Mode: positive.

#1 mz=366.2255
137.134 125
191.105 163 C12H15O2+
285.185 289 C19H25O2+
295.170 192 C20H23O2+
303.192 872 C19H27O3+
313.178 676 C20H25O3+
331.188 999 C20H27O4+
332.194 158
349.200 627 C20H29O5+
366.228 139 precursor
What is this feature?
Likely formula C20H28O5 ([M+NH4]+, ion C20H32NO5+). (p = 0.97). Retention time: 2.7 min.

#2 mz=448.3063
395.256 342 C26H35O3+
395.292 235
411.282 137
413.266 999 C26H37O4+
414.273 180
430.300 320
431.279 862 C26H39O5+
431.311 607
432.279 176
448.305 488 precursor
Identity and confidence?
Composition C26H42NO5+; not identified further. (p = 0.92). Retention time: 2.8 min.

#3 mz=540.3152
95.048 388 C6H7O+
107.083 337
151.076 698 C9H11O2+
163.075 648 C10H11O2+
189.090 374 C12H13O2+
207.100 999 C12H15O3+
229.123 569 C15H17O2+
487.339 411
489.360 486
505.348 676
Annotation?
Likely formula C28H42O9 ([M+NH4]+, ion C28H46NO9+). (p = 0.92). Retention time: 2.8 min.

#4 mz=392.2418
95.084 55 C7H11+
149.021 58 C8H5O3+
201.088 77
241.124 72
297.183 999 C20H25O2+
298.184 156
315.196 91 C20H27O3+
357.239 98
375.215 274 C22H31O5+
375.285 62
What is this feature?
Likely formula C22H30O5 ([M+NH4]+, ion C22H34NO5+). (p = 0.95). Retention time: 3.0 min.

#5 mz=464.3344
386.164 227
387.169 188
393.275 181 C27H37O2+
411.286 475 C27H39O3+
429.255 242
429.297 999 C27H41O4+
430.298 212
446.297 135
447.306 861 C27H43O5+
448.310 216
Best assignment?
Likely formula C27H42O5 ([M+NH4]+, ion C27H46NO5+). (p = 0.90). Retention time: 3.0 min.
Structure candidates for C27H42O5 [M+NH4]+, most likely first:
- CC(CCC(=O)O)C1CCC2(C)C3C(=O)CC4C(C)(C)C(O)CCC4(C)C3C(=O)CC12C, p=11%
- not listed, p=89%

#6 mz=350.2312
287.198 151 C19H27O2+
297.183 519 C20H25O2+
297.234 57
298.190 87
299.194 159
315.194 604 C20H27O3+
316.193 85 C19H26NO3+
332.189 111
333.204 999 C20H29O4+
334.208 163
Identity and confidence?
Likely formula C20H28O4 ([M+NH4]+, ion C20H32NO4+). (p = 0.96). Retention time: 3.1 min.

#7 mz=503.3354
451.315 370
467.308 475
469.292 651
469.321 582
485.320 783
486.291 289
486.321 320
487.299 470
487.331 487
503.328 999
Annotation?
Unknown. Retention time: 3.1 min.

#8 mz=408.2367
285.182 120 C19H25O2+
295.167 307 C20H23O2+
313.178 612 C20H25O3+
331.189 999 C20H27O4+
332.191 123
349.199 470 C20H29O5+
373.271 108
391.208 680 C22H31O6+
392.212 138
408.234 151 precursor
Best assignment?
Likely formula C22H30O6 ([M+NH4]+, ion C22H34NO6+). (p = 1.00). Retention time: 3.2 min.

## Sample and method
Organism or sample type: Euphorbia platyclada
Mass spectrometer: Maxis II q-TOF
Preparation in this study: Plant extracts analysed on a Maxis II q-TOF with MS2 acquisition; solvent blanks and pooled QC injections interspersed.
Data set: Various plant parts
